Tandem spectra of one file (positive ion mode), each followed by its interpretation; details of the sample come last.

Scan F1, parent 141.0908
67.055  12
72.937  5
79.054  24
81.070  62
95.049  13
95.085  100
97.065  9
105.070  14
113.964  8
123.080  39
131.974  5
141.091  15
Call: The ion is C8H13O2+. Confidence 1.00. It comes off at 2.4 min.
Peak formulas, by exact mass: 67.055 C5H7+ loss of C3H6O2; 79.054 C6H7+ loss of C2H6O2; 81.070 C6H9+ loss of C2H4O2; 95.049 C6H7O+ loss of C2H6O; 95.085 C7H11+ loss of CH2O2; 97.065 C6H9O+ loss of C2H4O; 105.070 C8H9+ loss of 2 H2O; 123.080 C8H11O+ loss of H2O; 141.091 C8H13O2+ precursor

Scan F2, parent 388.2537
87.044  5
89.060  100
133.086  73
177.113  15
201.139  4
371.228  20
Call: Octaethylene glycol, OCCOCCOCCOCCOCCOCCOCCOCCO; C16H34O9, [M+NH4]+. No standard was run. Confidence 0.90. It comes off at 2.5 min.
Possible structures for C16H34O9 [M+NH4]+ (probability): Octaethylene glycol, OCCOCCOCCOCCOCCOCCOCCOCCO (0.90); something else (0.10)
Peak formulas, by exact mass: 87.044 C4H7O2+; 89.060 C4H9O2+; 133.086 C6H13O3+; 177.113 C8H17O4+; 371.228 C16H35O9+ loss of NH3

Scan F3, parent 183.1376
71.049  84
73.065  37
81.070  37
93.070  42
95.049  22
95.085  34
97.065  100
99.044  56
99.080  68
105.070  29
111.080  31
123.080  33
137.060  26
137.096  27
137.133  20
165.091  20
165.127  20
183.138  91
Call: The ion is C11H19O2+. Confidence 1.00. It comes off at 2.3 min.
Peak formulas, by exact mass: 71.049 C4H7O+; 73.065 C4H9O+; 81.070 C6H9+; 93.070 C7H9+ loss of C4H10O2; 95.049 C6H7O+ loss of C5H12O; 95.085 C7H11+ loss of C4H8O2; 97.065 C6H9O+ loss of C5H10O; 99.044 C5H7O2+ loss of C6H12; 99.080 C6H11O+ loss of C5H8O; 105.070 C8H9+ loss of C3H10O2; 111.080 C7H11O+ loss of C4H8O; 123.080 C8H11O+ loss of C3H8O; 137.096 C9H13O+ loss of C2H6O; 137.133 C10H17+ loss of CH2O2; 165.127 C11H17O+ loss of H2O; 183.138 C11H19O2+ precursor

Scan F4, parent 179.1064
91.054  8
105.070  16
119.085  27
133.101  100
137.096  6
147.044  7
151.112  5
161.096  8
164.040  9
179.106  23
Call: Ion C11H15O2+, likely [M+H]+ of C11H14O2; structure open. Confidence 0.75. It comes off at 2.4 min.
Possible structures (probability): Loliolide, CC1(C)CC(O)CC2(C)OC(=O)C=C12 as [M+H-H2O]+ (0.19); 4a,7-dimethyl-6,8a-dihydro-5H-chromen-2-one, CC1=CC2OC(=O)C=CC2(C)CC1 as [M+H]+ (0.04); something else (0.77)
Peak formulas, by exact mass: 91.054 C7H7+ loss of C4H8O2; 105.070 C8H9+ loss of C3H6O2; 119.085 C9H11+ loss of C2H4O2; 133.101 C10H13+ loss of CH2O2; 137.096 C9H13O+ loss of C2H2O; 151.112 C10H15O+ loss of CO; 161.096 C11H13O+ loss of H2O; 179.106 C11H15O2+ precursor

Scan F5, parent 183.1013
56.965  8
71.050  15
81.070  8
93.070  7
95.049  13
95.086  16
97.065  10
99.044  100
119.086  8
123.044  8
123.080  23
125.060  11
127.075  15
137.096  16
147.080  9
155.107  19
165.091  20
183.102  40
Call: The ion is C10H15O3+. Confidence 1.00. It comes off at 2.5 min.
Peak formulas, by exact mass: 71.050 C4H7O+; 81.070 C6H9+; 93.070 C7H9+ loss of C3H6O3; 95.049 C6H7O+ loss of C4H8O2; 95.086 C7H11+ loss of C3H4O3; 97.065 C6H9O+ loss of C4H6O2; 99.044 C5H7O2+ loss of C5H8O; 119.086 C9H11+ loss of CH2O2 + H2O; 123.044 C7H7O2+ loss of C3H8O; 123.080 C8H11O+ loss of C2H4O2; 125.060 C7H9O2+ loss of C3H6O; 127.075 C7H11O2+ loss of C3H4O; 137.096 C9H13O+ loss of CH2O2; 147.080 C10H11O+ loss of 2 H2O; 155.107 C9H15O2+ loss of CO; 165.091 C10H13O2+ loss of H2O; 183.102 C10H15O3+ precursor

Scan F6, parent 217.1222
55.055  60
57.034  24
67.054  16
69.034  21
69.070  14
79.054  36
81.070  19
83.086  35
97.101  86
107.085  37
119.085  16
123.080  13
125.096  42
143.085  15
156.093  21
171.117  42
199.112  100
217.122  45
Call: The ion is C14H17O2+. Confidence 0.99. It comes off at 2.6 min.
Peak formulas, by exact mass: 55.055 C4H7+; 57.034 C3H5O+; 67.054 C5H7+; 69.034 C4H5O+; 69.070 C5H9+; 79.054 C6H7+; 81.070 C6H9+; 83.086 C6H11+; 97.101 C7H13+; 107.085 C8H11+; 119.085 C9H11+ loss of C5H6O2; 123.080 C8H11O+ loss of C6H6O; 125.096 C8H13O+ loss of C6H4O; 143.085 C11H11+ loss of C3H6O2; 156.093 C12H12+•; 171.117 C13H15+ loss of CH2O2; 199.112 C14H15O+ loss of H2O; 217.122 C14H17O2+ precursor

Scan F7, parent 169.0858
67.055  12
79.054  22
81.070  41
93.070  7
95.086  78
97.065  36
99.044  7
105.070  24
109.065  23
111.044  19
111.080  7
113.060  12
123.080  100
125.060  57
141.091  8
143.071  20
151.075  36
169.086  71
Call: The ion is C9H13O3+. Confidence 0.99. It comes off at 2.4 min.
Peak formulas, by exact mass: 67.055 C5H7+; 79.054 C6H7+ loss of C3H6O3; 81.070 C6H9+ loss of C3H4O3; 93.070 C7H9+ loss of C2H4O3; 95.086 C7H11+ loss of C2H2O3; 97.065 C6H9O+ loss of C3H4O2; 99.044 C5H7O2+ loss of C4H6O; 105.070 C8H9+ loss of CH2O2 + H2O; 109.065 C7H9O+ loss of C2H4O2; 111.044 C6H7O2+ loss of C3H6O; 111.080 C7H11O+ loss of C2H2O2; 113.060 C6H9O2+ loss of C3H4O; 123.080 C8H11O+ loss of CH2O2; 125.060 C7H9O2+ loss of C2H4O; 141.091 C8H13O2+ loss of CO; 143.071 C7H11O3+ loss of C2H2; 151.075 C9H11O2+ loss of H2O; 169.086 C9H13O3+ precursor

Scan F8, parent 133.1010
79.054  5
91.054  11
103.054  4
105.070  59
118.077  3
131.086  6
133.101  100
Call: The ion is C10H13+. Confidence 1.00. It comes off at 2.4 min.
Peak formulas, by exact mass: 79.054 C6H7+ loss of C4H6; 91.054 C7H7+ loss of C3H6; 103.054 C8H7+ loss of C2H6; 105.070 C8H9+ loss of C2H4; 133.101 C10H13+ precursor

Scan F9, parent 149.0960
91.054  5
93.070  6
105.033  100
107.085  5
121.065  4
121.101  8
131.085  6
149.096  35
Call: The ion is C10H13O+. Confidence 1.00. It comes off at 2.4 min.
Peak formulas, by exact mass: 91.054 C7H7+ loss of C3H6O; 93.070 C7H9+ loss of C3H4O; 105.033 C7H5O+ loss of C3H8; 107.085 C8H11+ loss of C2H2O; 121.065 C8H9O+ loss of C2H4; 131.085 C10H11+ loss of H2O; 149.096 C10H13O+ precursor

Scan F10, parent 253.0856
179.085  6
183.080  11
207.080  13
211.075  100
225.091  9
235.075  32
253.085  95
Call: The ion is C16H13O3+. Confidence 1.00. It comes off at 2.5 min.
Peak formulas, by exact mass: 179.085 C14H11+ loss of C2H2O3; 183.080 C13H11O+ loss of C3H2O2; 207.080 C15H11O+ loss of CH2O2; 211.075 C14H11O2+ loss of C2H2O; 225.091 C15H13O2+ loss of CO; 235.075 C16H11O2+ loss of H2O; 253.085 C16H13O3+ precursor

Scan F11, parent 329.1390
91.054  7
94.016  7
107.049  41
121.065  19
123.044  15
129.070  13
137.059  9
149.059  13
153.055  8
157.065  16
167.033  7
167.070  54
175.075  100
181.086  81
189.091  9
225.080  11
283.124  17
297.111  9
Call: The ion is C19H21O5+. Confidence 0.97. It comes off at 2.6 min.
Peak formulas, by exact mass: 91.054 C7H7+; 107.049 C7H7O+; 121.065 C8H9O+; 123.044 C7H7O2+; 129.070 C10H9+; 137.059 C8H9O2+; 149.059 C9H9O2+; 153.055 C8H9O3+; 157.065 C11H9O+; 167.033 C8H7O4+; 167.070 C9H11O3+; 175.075 C11H11O2+; 181.086 C10H13O3+; 189.091 C12H13O2+

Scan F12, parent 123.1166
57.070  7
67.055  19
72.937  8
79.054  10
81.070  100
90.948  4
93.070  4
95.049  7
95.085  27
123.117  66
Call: The ion is C9H15+. May be an in-source fragment. Confidence 1.00. It comes off at 2.3 min.
Peak formulas, by exact mass: 57.070 C4H9+ loss of C5H6; 67.055 C5H7+ loss of C4H8; 79.054 C6H7+ loss of C3H8; 81.070 C6H9+ loss of C3H6; 93.070 C7H9+ loss of C2H6; 95.085 C7H11+ loss of C2H4; 123.117 C9H15+ precursor

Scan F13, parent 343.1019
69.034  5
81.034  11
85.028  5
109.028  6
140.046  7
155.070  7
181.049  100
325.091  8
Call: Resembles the [M+H-H2O]+ spectrum of Glucopyranose, 1-O-[(2E)-3-(2-hydroxyphenyl)-1-oxo-2-propen-1-yl]- (O=C(C=Cc1ccccc1O)OC1OC(CO)C(O)C(O)C1O, m/z 309.0969); the precursor differs by +H2O2. Ion formula C15H19O9+. The formula is firmer than the structure. It comes off at 2.5 min.
Peak formulas, by exact mass: 69.034 C4H5O+; 81.034 C5H5O+; 85.028 C4H5O2+; 109.028 C6H5O2+; 181.049 C9H9O4+; 325.091 C15H17O8+ loss of H2O

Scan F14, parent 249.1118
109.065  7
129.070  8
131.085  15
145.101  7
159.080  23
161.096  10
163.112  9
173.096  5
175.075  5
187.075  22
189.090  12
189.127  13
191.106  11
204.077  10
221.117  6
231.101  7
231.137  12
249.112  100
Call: The ion is C14H17O4+. Confidence 1.00. It comes off at 2.4 min.
Peak formulas, by exact mass: 109.065 C7H9O+; 129.070 C10H9+; 131.085 C10H11+; 145.101 C11H13+; 159.080 C11H11O+ loss of C3H6O3; 161.096 C11H13O+ loss of C3H4O3; 163.112 C11H15O+ loss of C3H2O3; 173.096 C12H13O+ loss of C2H4O3; 175.075 C11H11O2+ loss of C3H6O2; 187.075 C12H11O2+ loss of C2H6O2; 189.090 C12H13O2+ loss of C2H4O2; 191.106 C12H15O2+ loss of C2H2O2; 204.077 C12H12O3+•; 221.117 C13H17O3+ loss of CO; 231.101 C14H15O3+ loss of H2O; 249.112 C14H17O4+ precursor

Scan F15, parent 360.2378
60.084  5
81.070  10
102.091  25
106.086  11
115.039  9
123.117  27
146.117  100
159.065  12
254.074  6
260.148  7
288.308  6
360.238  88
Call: The ion is C18H34NO6+. Confidence 0.99. It comes off at 2.5 min.
Peak formulas, by exact mass: 81.070 C6H9+; 102.091 C5H12NO+; 106.086 C4H12NO2+; 115.039 C5H7O3+; 123.117 C9H15+; 146.117 C7H16NO2+; 159.065 C7H11O4+; 260.148 C12H22NO5+; 360.238 C18H34NO6+ precursor

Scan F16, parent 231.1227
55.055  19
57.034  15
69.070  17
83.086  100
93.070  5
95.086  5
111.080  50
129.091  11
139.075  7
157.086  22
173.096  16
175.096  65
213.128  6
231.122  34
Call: The ion is C11H19O5+. Confidence 0.99. It comes off at 2.6 min.
Possible structures for C11H18O5 [M+H]+ (probability): 8-(oxiran-2-ylmethoxy)-8-oxooctanoic acid, O=C(O)CCCCCCC(=O)OCC1CO1 (0.24); O=C1CCCCCCC(=O)OC(CO)CO1 (in silico) (0.03); something else (0.73)
Peak formulas, by exact mass: 55.055 C4H7+; 57.034 C3H5O+; 69.070 C5H9+; 83.086 C6H11+; 93.070 C7H9+; 95.086 C7H11+; 111.080 C7H11O+; 129.091 C7H13O2+; 139.075 C8H11O2+ loss of C3H8O3; 157.086 C8H13O3+ loss of C3H6O2; 175.096 C8H15O4+ loss of C3H4O; 231.122 C11H19O5+ precursor

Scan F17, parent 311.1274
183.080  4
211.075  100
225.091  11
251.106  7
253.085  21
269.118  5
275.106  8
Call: The ion is C19H19O4+. Confidence 1.00. It comes off at 2.3 min.
Peak formulas, by exact mass: 183.080 C13H11O+; 211.075 C14H11O2+; 225.091 C15H13O2+ loss of C4H6O2; 251.106 C17H15O2+ loss of C2H4O2; 253.085 C16H13O3+ loss of C3H6O; 269.118 C17H17O3+ loss of C2H2O; 275.106 C19H15O2+ loss of 2 H2O

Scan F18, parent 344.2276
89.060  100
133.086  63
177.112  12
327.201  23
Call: heptaethylene glycol, OCCOCCOCCOCCOCCOCCOCCO; C14H30O8, [M+NH4]+. No standard was run. Likely class: Organooxygen compounds. Confidence 0.96. It comes off at 2.3 min.
Possible structures for C14H30O8 [M+NH4]+ (probability): heptaethylene glycol, OCCOCCOCCOCCOCCOCCOCCO (0.96); something else (0.04)
Peak formulas, by exact mass: 89.060 C4H9O2+; 133.086 C6H13O3+; 177.112 C8H17O4+; 327.201 C14H31O8+ loss of NH3

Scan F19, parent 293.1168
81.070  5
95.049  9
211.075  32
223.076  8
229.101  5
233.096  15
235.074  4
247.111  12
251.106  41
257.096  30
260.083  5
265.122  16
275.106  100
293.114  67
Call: Unknown. It comes off at 2.3 min.

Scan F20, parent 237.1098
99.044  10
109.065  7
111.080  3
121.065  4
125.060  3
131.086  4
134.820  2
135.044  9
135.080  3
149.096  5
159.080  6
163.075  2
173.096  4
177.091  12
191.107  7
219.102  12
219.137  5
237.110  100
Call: The ion is C11H18NaO4+. Another ion of the same compound would help confirm this. Confidence 0.92. It comes off at 2.3 min.
Peak formulas, by exact mass: 99.044 C5H7O2+; 109.065 C7H9O+; 111.080 C7H11O+; 121.065 C8H9O+; 125.060 C7H9O2+; 131.086 C10H11+; 135.044 C8H7O2+; 135.080 C9H11O+; 149.096 C10H13O+ loss of CH5NaO3; 159.080 C11H11O+ loss of H7NaO3; 163.075 C10H11O2+ loss of CH7NaO2; 177.091 C11H13O2+ loss of H5NaO2; 237.110 C11H18NaO4+ precursor

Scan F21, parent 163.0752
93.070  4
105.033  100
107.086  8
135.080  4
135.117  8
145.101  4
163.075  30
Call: The ion is C10H11O2+. Confidence 1.00. It comes off at 2.4 min.
Possible structures for C10H10O2 [M+H]+ (probability): Allyl benzoate, C=CCOC(=O)c1ccccc1 (0.38); Benzoylacetone, CC(=O)CC(=O)c1ccccc1 (0.10); cyclopropyl benzoate, O=C(OC1CC1)c1ccccc1 (0.06); something else (0.46)
Peak formulas, by exact mass: 93.070 C7H9+ loss of C3H2O2; 105.033 C7H5O+ loss of C3H6O; 107.086 C8H11+ loss of C2O2; 135.080 C9H11O+ loss of CO; 163.075 C10H11O2+ precursor

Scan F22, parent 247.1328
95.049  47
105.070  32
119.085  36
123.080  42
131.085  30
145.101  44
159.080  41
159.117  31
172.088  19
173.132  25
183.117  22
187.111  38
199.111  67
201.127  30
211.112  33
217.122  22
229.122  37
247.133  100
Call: The ion is C15H19O3+. Confidence 1.00. It comes off at 2.6 min.
Peak formulas, by exact mass: 95.049 C6H7O+; 105.070 C8H9+; 119.085 C9H11+; 123.080 C8H11O+; 131.085 C10H11+; 145.101 C11H13+; 159.080 C11H11O+ loss of C4H8O2; 159.117 C12H15+ loss of C3H4O3; 172.088 C12H12O+•; 173.132 C13H17+ loss of C2H2O3; 183.117 C14H15+ loss of CH2O2 + H2O; 187.111 C13H15O+ loss of C2H4O2; 199.111 C14H15O+ loss of CH4O2; 201.127 C14H17O+ loss of CH2O2; 211.112 C15H15O+ loss of 2 H2O; 217.122 C14H17O2+ loss of CH2O; 229.122 C15H17O2+ loss of H2O; 247.133 C15H19O3+ precursor

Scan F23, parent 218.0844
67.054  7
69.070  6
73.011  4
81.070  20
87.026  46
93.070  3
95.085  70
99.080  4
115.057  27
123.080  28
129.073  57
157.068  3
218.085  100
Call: The ion is C9H16NO3S+. Confidence 0.99. It comes off at 2.5 min.
Peak formulas, by exact mass: 67.054 C5H7+; 69.070 C5H9+; 73.011 C3H5S+; 81.070 C6H9+; 87.026 C4H7S+; 93.070 C7H9+; 95.085 C7H11+; 99.080 C6H11O+; 115.057 C6H11S+; 123.080 C8H11O+ loss of CH5NO2S; 129.073 C7H13S+ loss of C2H3NO3; 157.068 C8H13OS+ loss of CH3NO2; 218.085 C9H16NO3S+ precursor

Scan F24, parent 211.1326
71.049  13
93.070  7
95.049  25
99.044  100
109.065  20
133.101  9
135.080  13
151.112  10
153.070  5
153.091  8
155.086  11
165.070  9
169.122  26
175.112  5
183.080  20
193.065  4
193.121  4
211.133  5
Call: The ion is C12H19O3+. Confidence 1.00. It comes off at 2.3 min.
Peak formulas, by exact mass: 71.049 C4H7O+; 93.070 C7H9+; 95.049 C6H7O+; 99.044 C5H7O2+; 109.065 C7H9O+; 133.101 C10H13+ loss of C2H6O3; 135.080 C9H11O+ loss of C3H8O2; 151.112 C10H15O+ loss of C2H4O2; 153.091 C9H13O2+ loss of C3H6O; 169.122 C10H17O2+ loss of C2H2O; 175.112 C12H15O+ loss of 2 H2O; 193.121 C12H17O2+ loss of H2O; 211.133 C12H19O3+ precursor

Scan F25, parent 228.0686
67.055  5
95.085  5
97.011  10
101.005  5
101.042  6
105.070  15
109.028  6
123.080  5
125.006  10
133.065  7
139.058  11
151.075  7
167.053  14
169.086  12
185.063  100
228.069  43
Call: The ion is C10H14NO3S+. Confidence 0.98. It comes off at 2.3 min.
Peak formulas, by exact mass: 67.055 C5H7+; 95.085 C7H11+; 97.011 C5H5S+; 101.005 C4H5OS+; 101.042 C5H9S+; 105.070 C8H9+; 109.028 C6H5O2+; 123.080 C8H11O+; 125.006 C6H5OS+; 133.065 C9H9O+ loss of CH5NO2S; 139.058 C8H11S+ loss of C2H3NO3; 151.075 C9H11O2+ loss of CH3NOS; 167.053 C9H11OS+ loss of CH3NO2; 169.086 C9H13O3+ loss of CHNS; 185.063 C9H13O2S+ loss of HNCO; 228.069 C10H14NO3S+ precursor

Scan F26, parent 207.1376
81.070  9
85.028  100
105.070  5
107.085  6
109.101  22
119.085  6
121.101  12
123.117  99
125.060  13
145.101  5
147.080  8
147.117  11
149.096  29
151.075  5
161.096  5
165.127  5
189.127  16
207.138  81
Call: The ion is C13H19O2+. Confidence 0.99. It comes off at 2.3 min.
Peak formulas, by exact mass: 81.070 C6H9+; 85.028 C4H5O2+; 105.070 C8H9+; 107.085 C8H11+; 109.101 C8H13+ loss of C5H6O2; 119.085 C9H11+ loss of C4H8O2; 123.117 C9H15+ loss of C4H4O2; 125.060 C7H9O2+ loss of C6H10; 145.101 C11H13+ loss of C2H6O2; 147.080 C10H11O+ loss of C3H8O; 147.117 C11H15+ loss of C2H4O2; 149.096 C10H13O+ loss of C3H6O; 151.075 C9H11O2+ loss of C4H8; 161.096 C11H13O+ loss of C2H6O; 165.127 C11H17O+ loss of C2H2O; 189.127 C13H17O+ loss of H2O; 207.138 C13H19O2+ precursor

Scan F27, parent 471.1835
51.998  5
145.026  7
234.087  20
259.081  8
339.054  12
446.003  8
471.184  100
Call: Not annotated. It comes off at 2.5 min.

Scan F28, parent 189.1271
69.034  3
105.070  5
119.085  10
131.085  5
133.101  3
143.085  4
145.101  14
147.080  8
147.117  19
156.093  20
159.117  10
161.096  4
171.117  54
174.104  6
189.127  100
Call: The ion is C13H17O+. Confidence 1.00. It comes off at 2.3 min.
Peak formulas, by exact mass: 69.034 C4H5O+; 105.070 C8H9+ loss of C5H8O; 119.085 C9H11+ loss of C4H6O; 131.085 C10H11+ loss of C3H6O; 133.101 C10H13+ loss of C3H4O; 143.085 C11H11+ loss of C2H6O; 145.101 C11H13+ loss of C2H4O; 147.080 C10H11O+ loss of C3H6; 147.117 C11H15+ loss of C2H2O; 156.093 C12H12+•; 159.117 C12H15+ loss of CH2O; 161.096 C11H13O+ loss of C2H4; 171.117 C13H15+ loss of H2O; 174.104 C12H14O+•; 189.127 C13H17O+ precursor

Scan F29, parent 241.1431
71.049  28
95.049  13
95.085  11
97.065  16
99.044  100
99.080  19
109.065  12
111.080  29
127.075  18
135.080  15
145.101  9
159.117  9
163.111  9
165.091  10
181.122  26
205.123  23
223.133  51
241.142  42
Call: The ion is C13H21O4+. Confidence 0.99. It comes off at 2.5 min.
Possible structures for C13H20O4 [M+H]+ (probability): tridecane-2,5,8,11-tetrone, CCC(=O)CCC(=O)CCC(=O)CCC(C)=O (0.10); tridecane-2,5,8,12-tetrone, CC(=O)CCCC(=O)CCC(=O)CCC(C)=O (0.06); tridecane-2,5,9,12-tetrone, CC(=O)CCC(=O)CCCC(=O)CCC(C)=O (0.06); something else (0.78)
Peak formulas, by exact mass: 71.049 C4H7O+; 95.049 C6H7O+; 95.085 C7H11+; 97.065 C6H9O+; 99.044 C5H7O2+; 99.080 C6H11O+; 109.065 C7H9O+; 111.080 C7H11O+; 127.075 C7H11O2+; 135.080 C9H11O+; 145.101 C11H13+ loss of C2H8O4; 159.117 C12H15+ loss of CH6O4; 163.111 C11H15O+ loss of C2H6O3; 165.091 C10H13O2+ loss of C3H8O2; 181.122 C11H17O2+ loss of C2H4O2; 205.123 C13H17O2+ loss of 2 H2O; 223.133 C13H19O3+ loss of H2O; 241.142 C13H21O4+ precursor

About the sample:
Source given for the study: environmental samples
Mass spectrometer: Q Exactive
Preparation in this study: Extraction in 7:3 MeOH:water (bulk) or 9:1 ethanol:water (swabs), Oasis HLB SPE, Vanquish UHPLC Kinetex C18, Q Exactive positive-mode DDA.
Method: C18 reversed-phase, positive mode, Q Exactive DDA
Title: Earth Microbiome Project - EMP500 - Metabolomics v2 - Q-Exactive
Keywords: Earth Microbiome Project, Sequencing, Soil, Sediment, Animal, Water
